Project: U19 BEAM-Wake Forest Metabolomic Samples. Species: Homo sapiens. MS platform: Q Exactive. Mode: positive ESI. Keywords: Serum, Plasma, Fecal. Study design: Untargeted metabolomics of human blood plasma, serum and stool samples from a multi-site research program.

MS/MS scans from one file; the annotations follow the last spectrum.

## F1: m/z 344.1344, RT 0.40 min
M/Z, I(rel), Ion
70.0655, 14.7, C4H8N+
85.0286, 21.6, C4H5O2+
97.0285, 7.6, C5H5O2+
99.0918, 5.5, 
107.0493, 8.9, C7H7O+
112.0997, 92.9, 
114.9353, 10.4, 
116.9509, 5.2, 
119.0494, 11.8, C8H7O+
123.0443, 22.1, C7H7O2+
127.0392, 7.2, C6H7O3+
130.9668, 5.6, 
136.0762, 54.8, C8H10NO+
147.0444, 17.8, C9H7O2+ (C6H15NO6 lost)
148.0760, 9.9, C9H10NO+ (C6H12O7 lost)
157.0060, 5.4, 
160.0759, 6.1, C10H10NO+ (C5H12O7 lost)
162.0086, 4.9, 
165.0549, 100.0, C9H9O3+ (C6H13NO5 lost)
166.0581, 9.9, 
172.0295, 9.7, 
174.0090, 6.0, 
178.0866, 32.1, C10H12NO2+ (C5H10O6 lost)
182.0816, 84.2, C9H12NO3+ (C6H10O5 lost)
183.0850, 9.1, 
186.0455, 6.8, 
212.0245, 7.8, 
217.0271, 10.4, 
224.0919, 35.4, C11H14NO4+ (C4H8O4 lost)
229.9986, 7.7, 
243.0066, 10.0, 
258.0300, 5.5, 
280.1181, 18.4, C14H18NO5+ (CH2O2 + H2O lost)
302.0197, 37.8, 
308.1131, 24.3, C15H18NO6+ (2 H2O lost)
326.1235, 13.8, C15H20NO7+ (H2O lost)
## F2: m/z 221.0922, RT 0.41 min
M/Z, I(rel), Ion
60.0812, 4.1, 
85.0285, 29.9, C4H5O2+ (C7H8N2O lost)
86.0319, 8.7, 
87.0328, 12.6, 
88.0394, 8.4, C3H6NO2+ (C8H7NO lost)
90.9767, 10.3, 
122.0273, 4.9, 
127.0394, 5.8, C6H7O3+ (C5H6N2 lost)
130.0656, 39.3, C9H8N+ (C2H5NO3 lost)
132.0119, 5.5, 
132.0448, 13.7, C8H6NO+ (C3H7NO2 lost)
145.0498, 52.2, 
157.0761, 42.4, C10H9N2+ (CH2O2 + H2O lost)
158.0601, 58.3, C10H8NO+ (CH5NO2 lost)
159.0635, 4.1, 
175.0869, 100.0, C10H11N2O+ (CH2O2 lost)
176.0903, 14.5, 
203.0821, 39.4, C11H11N2O2+ (H2O lost)
204.0660, 8.6, C11H10NO3+ (NH3 lost)
205.0534, 13.1, 
221.0920, 13.0, C11H13N2O3+ precursor
## F3: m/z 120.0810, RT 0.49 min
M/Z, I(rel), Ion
91.0543, 2.1, C7H7+ (CH3N lost)
93.0700, 7.8, C7H9+ (HCN lost)
103.0544, 22.7, C8H7+ (NH3 lost)
104.0577, 2.0, 
120.0811, 100.0, C8H10N+ precursor
## F4: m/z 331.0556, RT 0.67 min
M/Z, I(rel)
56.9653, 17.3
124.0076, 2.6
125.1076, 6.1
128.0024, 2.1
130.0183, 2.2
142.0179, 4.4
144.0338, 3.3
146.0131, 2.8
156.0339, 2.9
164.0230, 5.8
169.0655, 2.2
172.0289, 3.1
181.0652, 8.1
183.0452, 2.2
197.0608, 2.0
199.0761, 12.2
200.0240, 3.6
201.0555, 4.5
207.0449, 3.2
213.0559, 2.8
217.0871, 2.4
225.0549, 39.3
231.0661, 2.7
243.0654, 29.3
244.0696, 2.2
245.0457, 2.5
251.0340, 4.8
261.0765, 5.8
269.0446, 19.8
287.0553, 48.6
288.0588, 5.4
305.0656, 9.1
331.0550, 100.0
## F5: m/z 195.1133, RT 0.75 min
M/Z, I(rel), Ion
70.0655, 43.2, C4H8N+ (C6H7NO2 lost)
98.0602, 12.6, C5H8NO+ (C5H7NO lost)
120.0447, 22.5, C7H6NO+ (C3H9NO lost)
121.0288, 7.8, C7H5O2+ (C3H10N2 lost)
121.0479, 1.8, 
135.0445, 1.9, C8H7O2+ (C2H8N2 lost)
150.0916, 2.6, C9H12NO+ (CH3NO lost)
195.1135, 100.0, C10H15N2O2+ precursor
## F6: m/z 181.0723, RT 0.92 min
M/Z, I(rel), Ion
124.0509, 24.0, C5H6N3O+ (C2H3NO lost)
125.0542, 1.4, 
142.0614, 11.8, C5H8N3O2+ (C2HN lost)
181.0723, 100.0, C7H9N4O2+ precursor
## F7: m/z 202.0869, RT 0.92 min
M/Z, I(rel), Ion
156.0810, 14.5, C11H10N+ (CH2O2 lost)
184.0762, 100.0, C12H10NO+ (H2O lost)
185.0796, 13.8, 
202.0869, 53.3, C12H12NO2+ precursor
## F8: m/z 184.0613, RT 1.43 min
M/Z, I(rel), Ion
84.9599, 5.0, 
85.0286, 11.3, C4H5O2+ (C4H5NO2 lost)
109.0287, 100.0, C6H5O2+ (C2H5NO2 lost)
110.0320, 6.3, 
113.9640, 15.1, 
114.0552, 5.4, C5H8NO2+ (C3H2O2 lost)
114.9566, 14.6, 
115.9644, 9.6, 
116.9721, 12.1, 
117.9800, 19.5, 
132.9674, 5.8, 
138.0555, 5.7, C7H8NO2+ (CH2O2 lost)
161.9696, 5.9, 
## F9: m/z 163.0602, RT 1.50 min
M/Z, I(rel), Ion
55.0183, 9.4, C3H3O+ (C3H8O4 lost)
55.0548, 10.4, C4H7+ (C2H4O5 lost)
57.0340, 18.3, C3H5O+ (C3H6O4 lost)
60.0813, 33.5, 
61.0289, 23.4, C2H5O2+ (C4H6O3 lost)
69.0339, 30.0, C4H5O+ (C2H6O4 lost)
71.0494, 18.7, C4H7O+ (C2H4O4 lost)
72.0447, 11.1, 
73.0288, 20.2, C3H5O2+ (C3H6O3 lost)
74.0601, 9.1, 
75.0443, 48.1, C3H7O2+ (C3H4O3 lost)
81.0336, 13.8, C5H5O+ (CH6O4 lost)
83.0129, 39.3, C4H3O2+ (C2H8O3 lost)
83.0493, 63.8, C5H7O+ (CH4O4 lost)
84.9599, 42.3, 
85.0285, 71.0, C4H5O2+ (C2H6O3 lost)
87.0443, 10.6, C4H7O2+ (C2H4O3 lost)
97.0287, 11.6, C5H5O2+ (CH6O3 lost)
98.0603, 10.3, 
99.0443, 49.2, C5H7O2+ (CH2O2 + H2O lost)
102.0916, 25.0, 
103.0391, 65.9, C4H7O3+ (C2H4O2 lost)
116.9519, 25.7, 
116.9663, 14.7, 
117.0548, 100.0, C5H9O3+ (CH2O2 lost)
117.9596, 13.4, 
118.0652, 7.9, 
118.9676, 22.8, 
119.9755, 18.8, 
127.0393, 22.3, C6H7O3+ (2 H2O lost)
128.0709, 15.6, 
129.0551, 17.6, 
138.9870, 8.8, 
139.0298, 15.8, 
139.9826, 36.4, 
146.0815, 37.2, 
## F10: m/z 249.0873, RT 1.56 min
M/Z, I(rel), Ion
60.0812, 7.9, 
74.0239, 8.1, C2H4NO2+ (C10H9NO2 lost)
86.0319, 4.1, 
102.0551, 4.1, C4H8NO2+ (C8H5NO2 lost)
116.0708, 20.0, 
118.0653, 5.6, C8H8N+ (C4H5NO4 lost)
132.0809, 6.5, C9H10N+ (C3H3NO4 lost)
144.0812, 6.5, C10H10N+ (C2H3NO4 lost)
146.0603, 34.8, C9H8NO+ (C3H5NO3 lost)
147.0638, 8.6, 
159.0918, 15.9, C10H11N2+ (C2H2O4 lost)
160.0604, 8.0, C6H10NO4+ (C6H3N lost)
161.0638, 4.8, 
176.0710, 24.2, C10H10NO2+ (C2H3NO2 lost)
188.0711, 100.0, C11H10NO2+ (CH3NO2 lost)
189.0745, 30.2, 
205.0975, 5.3, C11H13N2O2+ (CO2 lost)
232.0608, 5.6, C12H10NO4+ (NH3 lost)
## F11: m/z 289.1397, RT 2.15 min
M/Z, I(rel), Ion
70.0291, 20.3, C3H4NO+
85.0285, 6.6, C4H5O2+
86.0965, 100.0, C5H12N+
87.0999, 7.8, 
88.0394, 20.4, C3H6NO2+
130.0502, 9.6, C5H8NO3+ (C7H13NO3 lost)
132.1022, 33.4, C6H14NO2+ (C6H7NO4 lost)
155.1178, 5.6, C8H15N2O+ (C4H6O5 lost)
158.0449, 16.8, C6H8NO4+ (C6H13NO2 lost)
201.1238, 18.5, C9H17N2O3+ (C3H4O3 lost)
225.1234, 4.9, C11H17N2O3+ (CH2O2 + H2O lost)
247.1284, 6.4, C10H19N2O5+ (C2H2O lost)
## F12: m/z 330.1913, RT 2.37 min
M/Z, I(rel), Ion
60.0813, 17.2, C3H10N+
81.0701, 4.4, C6H9+
85.0286, 54.0, C4H5O2+
95.0858, 10.5, C7H11+
105.0701, 9.4, C8H9+
123.0807, 46.4, C8H11O+
124.0838, 3.8, 
133.0653, 4.1, C9H9O+ (C7H19NO5 lost)
144.1023, 4.6, C7H14NO2+ (C9H14O4 lost)
151.0756, 60.2, C9H11O2+ (C7H17NO4 lost)
152.0788, 5.3, 
154.0866, 5.1, C8H12NO2+ (C8H16O4 lost)
164.8339, 2.6, 
169.0861, 13.6, C9H13O3+ (C7H15NO3 lost)
225.0546, 2.9, 
233.9862, 2.5, 
253.1072, 10.8, C13H17O5+ (C3H11NO lost)
312.1237, 4.7, 
330.1913, 100.0, C16H28NO6+ precursor
## F13: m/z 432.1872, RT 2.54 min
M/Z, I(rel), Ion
85.0286, 8.9, C4H5O2+
89.0599, 5.9, C4H9O2+
105.0279, 5.3, 
116.0712, 5.6, 
133.0867, 4.6, C6H13O3+
133.0977, 4.1, 
141.0190, 13.9, C6H5O4+
149.9614, 4.7, 
157.1013, 31.9, C12H13+
158.1049, 6.7, 
159.0292, 8.2, C6H7O5+
168.0754, 4.0, 
175.1121, 80.3, C12H15O+
176.1157, 8.6, 
191.1070, 4.2, C12H15O2+
203.1074, 100.0, C13H15O2+
204.1109, 12.3, 
224.0500, 4.0, 
256.1560, 4.7, 
379.1392, 4.6, C19H23O8+ (2 H2O + NH3 lost)
412.9148, 4.1, 
419.1027, 4.1, 
## F14: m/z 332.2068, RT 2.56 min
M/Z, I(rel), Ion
60.0813, 28.9, C3H10N+
63.8845, 4.8, 
80.9707, 4.6, 
83.0858, 8.1, C6H11+
85.0286, 71.6, C4H5O2+
86.0967, 7.8, C5H12N+
97.1015, 22.0, C7H13+
107.0857, 6.7, C8H11+
125.0965, 36.6, C8H13O+
130.0659, 8.6, C9H8N+
143.1073, 9.7, C8H15O2+ (C8H15NO4 lost)
153.0917, 11.3, C9H13O2+ (C7H17NO4 lost)
157.0859, 14.0, C8H13O3+ (C8H17NO3 lost)
171.1020, 37.7, C9H15O3+ (C7H15NO3 lost)
173.1290, 31.9, 
189.1125, 45.2, C9H17O4+ (C7H13NO2 lost)
218.9707, 7.9, 
227.1278, 6.9, C12H19O4+ (C4H11NO2 lost)
258.1391, 6.3, 
273.1338, 16.0, C13H21O6+ (C3H9N lost)
332.2068, 100.0, C16H30NO6+ precursor
## F15: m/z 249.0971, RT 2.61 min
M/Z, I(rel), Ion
105.0185, 6.0, C3H5O4+ (C7H12O3 lost)
111.0079, 6.2, C5H3O3+ (C5H14O4 lost)
115.0393, 4.7, C5H7O3+ (C5H10O4 lost)
129.0186, 11.6, C5H5O4+ (C5H12O3 lost)
133.0500, 20.7, C5H9O4+ (C5H8O3 lost)
139.0031, 54.2, 
140.0063, 4.4, 
157.0133, 31.2, 
157.0497, 100.0, C7H9O4+ (C3H8O3 lost)
158.0530, 8.4, 
185.0450, 31.9, C8H9O5+ (C2H8O2 lost)
208.9442, 4.4, 
## F16: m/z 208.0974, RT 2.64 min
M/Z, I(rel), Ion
73.0651, 11.7, C4H9O+ (C7H5NO2 lost)
84.9598, 16.2, 
120.0811, 100.0, C8H10N+ phenylalanine immonium
121.0845, 8.2, 
125.9867, 6.5, 
143.9973, 5.0, 
162.0915, 11.4, C10H12NO+ (CH2O2 lost)
166.0865, 24.4, C9H12NO2+ (C2H2O lost)
184.9697, 6.9, 
## F17: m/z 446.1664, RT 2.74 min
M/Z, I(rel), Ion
85.0285, 8.3, C4H5O2+
113.0235, 4.1, C5H5O3+
119.0858, 4.7, C9H11+
130.0865, 4.4, 
141.0187, 20.5, C6H5O4+
159.0287, 7.8, C6H7O5+
161.0961, 34.4, C11H13O+
189.0916, 29.9, C12H13O2+
207.1019, 100.0, C12H15O3+
208.1055, 12.0, 
250.0451, 12.3, 
411.1285, 5.6, C19H23O10+ (H2O + NH3 lost)
## F18: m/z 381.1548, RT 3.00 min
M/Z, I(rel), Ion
85.0286, 9.6, C4H5O2+
119.0857, 17.6, C9H11+
141.0187, 8.3, C6H5O4+
159.1169, 100.0, C12H15+
160.1201, 13.8, 
199.1119, 5.0, C14H15O+ (C5H10O7 lost)
275.1279, 4.9, C16H19O4+ (C3H6O4 lost)
281.1171, 4.0, C18H17O3+ (CH8O5 lost)
363.1442, 5.3, C19H23O7+ (H2O lost)

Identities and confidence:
F1 (344.1344): Likely formula C15H21NO8 ([M+H]+, ion C15H22NO8+).
Candidates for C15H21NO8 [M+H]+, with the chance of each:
- O=C(O)C(Cc1ccc(O)cc1)NC1OC(CO)C(O)C(O)C1O 15%
- N-(1-deoxy-fructopyranos-1-yl)-tyrosine betaine, O=C(O)C(Cc1ccc(O)cc1)NCC1(O)OCC(O)C(O)C1O 5%
- N-Fructosyl tyrosine, O=C(O)C(Cc1ccc(O)cc1)NCC1(O)OC(CO)C(O)C1O 3%
- O=C(O)C(Cc1ccc(O)cc1)NC1(CO)OC(CO)C(O)C1O 3%
- other 74%
F2 (221.0922): Likely formula C11H12N2O3 ([M+H]+, ion C11H13N2O3+).
Candidates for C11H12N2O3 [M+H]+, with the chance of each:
- Oxindolylalanine, NC(CC1C(=O)Nc2ccccc21)C(=O)O 33%
- O=C(O)C1CC2(O)c3ccccc3NC2N1 12%
- O=CC1CC2(O)c3ccccc3NC2(O)N1 5%
- other 50%
F3 (120.0810): The ion is C8H10N+.
F4 (331.0556): No annotation.
F5 (195.1133): The ion is C10H15N2O2+.
Candidates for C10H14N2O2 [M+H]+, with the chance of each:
- O=C1C2CCCN2C(=O)C2CCCN12 18%
- 4-amino-N-(3-hydroxypropyl)benzamide, Nc1ccc(C(=O)NCCCO)cc1 7%
- 3-aminopropyl 4-aminobenzoate, NCCCOC(=O)c1ccc(N)cc1 4%
- other 71%
F6 (181.0723): Likely formula C7H8N4O2 ([M+H]+, ion C7H9N4O2+).
Candidates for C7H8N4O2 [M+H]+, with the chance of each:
- Theophylline, Cn1c(=O)c2[nH]cnc2n(C)c1=O 44%
- Paraxanthine, Cn1c(O)nc2ncn(C)c2c1=O 14%
- Cn1c2ncnc-2c(O)n(C)c1=O 11%
- 1,9-dimethyl-3H-purine-2,6-dione, Cn1c(=O)[nH]c2c(ncn2C)c1=O 3%
- other 28%
F7 (202.0869): Ion C12H12NO2+; neutral C12H11NO2, RDBE 8; structure open.
F8 (184.0613): The ion is C8H10NO4+.
F9 (163.0602): The ion is C6H11O5+.
F10 (249.0873): Likely formula C12H12N2O4 ([M+H]+, ion C12H13N2O4+).
Candidates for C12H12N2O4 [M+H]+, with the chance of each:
- 2-(carboxyamino)-3-(1H-indol-3-yl)propanoic acid, O=C(O)NC(Cc1c[nH]c2ccccc12)C(=O)O 45%
- 3-(2-amino-2-carboxyethyl)indole-1-carboxylic acid, NC(Cc1cn(C(=O)O)c2ccccc12)C(=O)O 28%
- other 27%
F11 (289.1397): Likely formula C12H20N2O6 ([M+H]+, ion C12H21N2O6+). Class: Carboxylic acids and derivatives.
F12 (330.1913): Lipid: CAR 9:2;O2 (C16H27NO6, [M+H]+).
F13 (432.1872): Likely formula C19H26O10 ([M+NH4]+, ion C19H30NO10+).
F14 (332.2068): Fragments are those of a acylcarnitine. Mass fits CAR 9:1;O2, C16H29NO6, as [M+H]+.
F15 (249.0971): Likely formula C10H16O7 ([M+H]+, ion C10H17O7+).
Candidates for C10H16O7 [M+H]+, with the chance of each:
- 5-ethoxy-3-ethoxycarbonyl-3-hydroxy-5-oxopentanoic acid, CCOC(=O)CC(O)(CC(=O)O)C(=O)OCC 30%
- CCOC(=O)CC(O)(CC(=O)OCC)C(=O)O 29%
- 2-ethoxy-2-(2-ethoxy-2-oxoethyl)butanedioic acid, CCOC(=O)CC(CC(=O)O)(OCC)C(=O)O 5%
- other 36%
F16 (208.0974): [M+H]+ of C11H13NO3: N-acetylphenylalanine, CC(=O)NC(Cc1ccccc1)C(=O)O. Class: Carboxylic acids and derivatives.
Candidates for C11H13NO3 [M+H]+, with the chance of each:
- N-acetylphenylalanine, CC(=O)NC(Cc1ccccc1)C(=O)O 90%
- other 10%
F17 (446.1664): Likely formula C19H24O11 ([M+NH4]+, ion C19H28NO11+).
F18 (381.1548): The ion is C19H25O8+.
